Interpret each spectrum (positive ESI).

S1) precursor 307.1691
91.0541 (7, C7H7+), 107.0491 (100, C7H7O+), 121.0647 (7, C8H9O+), 131.0491 (78, C9H7O+), 133.0647 (27, C9H9O+), 147.0803 (18, C10H11O+), 159.0803 (23, C11H11O+), 161.0959 (5, C11H13O+), 173.0960 (41, C12H13O+), 187.1117 (36, C13H15O+), 189.1273 (9, C13H17O+), 213.1273 (22, C15H17O+ (C6H6O lost)), 289.1797 (6), 307.1679 (41, C21H23O2+ precursor)
Call: Composition C21H23O2+; not identified further. Retention time: 243 s.

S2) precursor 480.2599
85.0284 (12, C4H5O2+), 87.0441 (5), 107.0491 (100, C7H7O+), 133.0648 (6, C9H9O+), 137.0598 (5), 145.0495 (5, C6H9O4+), 147.0803 (7, C10H11O+), 189.1274 (27, C13H17O+), 283.1692 (73, C19H23O2+), 284.1724 (8)
Call: [M+NH4]+ of 2-[1,7-bis(4-hydroxyphenyl)heptan-3-yloxy]-6-(hydroxymethyl)oxane-3,4,5-triol (C25H34O8); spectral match. OCC1OC(OC(CCCCc2ccc(O)cc2)CCc2ccc(O)cc2)C(O)C(O)C1O Stereochemistry is not determined. Retention time: 244 s.

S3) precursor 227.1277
81.0699 (8, C6H9+), 93.0698 (12, C7H9+), 95.0855 (18, C7H11+), 107.0854 (13, C8H11+), 109.1011 (9, C8H13+), 121.1011 (11, C9H13+), 125.0960 (8, C8H13O+), 135.1167 (35, C10H15+ (C2H4O4 lost)), 145.1010 (17, C11H13+ (CH6O4 lost)), 163.1116 (62, C11H15O+ (CH2O2 + H2O lost)), 167.0702 (9, C9H11O3+ (C3H8O lost)), 181.1221 (15, C11H17O2+ (CH2O2 lost)), 209.1528 (8), 227.1275 (100, C12H19O4+ precursor)
Call: Composition C12H19O4+; not identified further. Retention time: 245 s.

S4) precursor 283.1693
81.0699 (4, C6H9+), 89.0597 (4), 95.0855 (4, C7H11+), 99.0440 (6, C5H7O2+), 107.0491 (100, C7H7O+), 133.0648 (6, C9H9O+), 147.0804 (6, C10H11O+), 189.1274 (13, C13H17O+ (C6H6O lost)), 212.0787 (7), 265.1407 (4), 283.1661 (5, C19H23O2+ precursor)
Call: Composition C19H23O2+; not identified further. Retention time: 245 s.
Structure candidates for C19H24O3 [M+H-H2O]+, most likely first: Centrolobol, Oc1ccc(CCCCC(O)CCc2ccc(O)cc2)cc1, p=10% | other, p=90%

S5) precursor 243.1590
55.0546 (41, C4H7+), 71.0492 (37, C4H7O+), 97.1012 (66, C7H13+), 99.0441 (71, C5H7O2+), 101.0597 (27, C5H9O2+), 107.0855 (32, C8H11+), 125.0961 (51, C8H13O+), 133.1012 (50, C10H13+), 173.1323 (31), 189.1123 (49, C9H17O4+ (C4H6 lost)), 191.1429 (32), 201.1598 (31), 209.1534 (33), 227.1276 (100, C12H19O4+ (CH4 lost))
Call: C13H23O4+; most likely C13H22O4 as [M+H]+. No structure assigned. Retention time: 245 s.

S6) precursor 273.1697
57.0338 (14, C3H5O+), 67.0543 (9, C5H7+), 69.0699 (26, C5H9+), 81.0699 (13, C6H9+), 93.0698 (14, C7H9+), 95.0855 (14, C7H11+), 97.0648 (20, C6H9O+), 107.0855 (16, C8H11+), 135.1168 (74, C10H15+), 153.1273 (52, C10H17O+), 163.1117 (9, C11H15O+), 199.1327 (8, C11H19O3+ (C3H6O2 lost)), 217.1433 (83, C11H21O4+ (C3H4O lost)), 273.1691 (100, C14H25O5+ precursor)
Call: C14H25O5+; most likely C14H24O5 as [M+H]+. No structure assigned. Retention time: 247 s.

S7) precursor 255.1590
67.0543 (8, C5H7+), 69.0699 (13, C5H9+), 81.0699 (11, C6H9+), 83.0855 (7, C6H11+), 93.0698 (11, C7H9+), 95.0855 (12, C7H11+), 97.0648 (12, C6H9O+), 107.0855 (12, C8H11+), 109.1012 (8, C8H13+), 135.1168 (36, C10H15+), 153.1273 (24, C10H17O+), 217.1433 (25, C11H21O4+ (C3H2 lost)), 219.1377 (9, C14H19O2+ (2 H2O lost)), 255.1586 (100, C14H23O4+ precursor)
Call: Composition C14H23O4+; not identified further. Retention time: 247 s.

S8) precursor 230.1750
81.0699 (4, C6H9+), 83.0855 (7, C6H11+), 149.1324 (15, C11H17+ (CH7NO3 lost)), 166.1589 (17, C11H20N+ (CH2O2 + H2O lost)), 167.1430 (7, C11H19O+ (CH5NO2 lost)), 184.1695 (7, C11H22NO+ (CH2O2 lost)), 212.1644 (100, C12H22NO2+ (H2O lost)), 213.1678 (8)
Call: C12H24NO3+; most likely C12H23NO3 as [M+H]+. No structure assigned. Retention time: 249 s.
Structure candidates for C12H23NO3 [M+H]+, most likely first: 12-amino-12-oxododecanoic acid, NC(=O)CCCCCCCCCCC(=O)O (in silico), p=21% | other, p=79%

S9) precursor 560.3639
73.0284 (5, C3H5O2+), 87.0440 (33, C4H7O2+), 89.0596 (100, C4H9O2+), 131.0702 (8, C6H11O3+), 133.0858 (55, C6H13O3+), 175.0964 (5, C8H15O4+), 177.1120 (15, C8H17O4+)
Call: C25H54NO12+; most likely C25H50O12 as [M+NH4]+. No structure assigned. Retention time: 249 s.
Structure candidates for C25H50O12 [M+NH4]+, most likely first: C=CCOCCOCCOCCOCCOCCOCCOCCOCCOCCOCCOCCO, p=44% | CC(C)(C)OC(=O)CCOCCOCCOCCOCCOCCOCCOCCOCCOCCO, p=5% | C=C(C)OCCOCCOCCOCCOCCOCCOCCOCCOCCOCCOCCO (in silico), p=3% | other, p=48%

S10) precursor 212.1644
67.0543 (10, C5H7+), 69.0699 (16, C5H9+), 81.0699 (17, C6H9+), 83.0855 (23, C6H11+), 93.0698 (16, C7H9+), 95.0854 (11, C7H11+), 107.0855 (22, C8H11+), 111.0804 (9, C7H11O+), 149.0596 (13), 149.1324 (41, C11H17+ (CH5NO2 lost)), 166.1589 (55, C11H20N+ (CH2O2 lost)), 167.1429 (16, C11H19O+ (CH3NO lost)), 184.1695 (14, C11H22NO+ (CO lost)), 212.1643 (100, C12H22NO2+ precursor)
Call: Composition C12H22NO2+; not identified further. Retention time: 250 s.

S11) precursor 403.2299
95.0855 (2, C7H11+), 118.0498 (8), 331.2088 (53, C15H32NaO6+ (C3H4O2 lost)), 332.2123 (6), 349.2005 (2), 403.2298 (100, C18H36NaO8+ precursor)
Call: C18H36NaO8+; most likely C18H36O8 as [M+Na]+. No structure assigned. Retention time: 250 s.
Structure candidates for C18H36O8 [M+Na]+, most likely first: CCC(C)COCCOCCOCCOCCOCCOCCC(=O)O, p=30% | CCCCCOCCOCCOCCOCCOCCOCCC(=O)O, p=30% | other, p=40%

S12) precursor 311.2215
71.0492 (44, C4H7O+), 105.0699 (33, C8H9+), 107.0855 (62, C8H11+), 109.1012 (37, C8H13+), 123.0804 (33, C8H11O+), 125.0960 (66, C8H13O+), 127.1117 (68, C8H15O+), 155.1065 (51, C9H15O2+), 175.1481 (47, C13H19+), 189.1274 (37), 193.1587 (89, C13H21O+), 211.1691 (100, C13H23O2+), 275.2003 (43, C18H27O2+ (2 H2O lost)), 293.2107 (48, C18H29O3+ (H2O lost))
Call: Composition C18H31O4+; not identified further. Retention time: 250 s.

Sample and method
Acquired on: Q Exactive
Run type: pooled QC
Method: C18 positive ESI Q Exactive Plus
Data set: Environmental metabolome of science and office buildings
Keywords: built environment
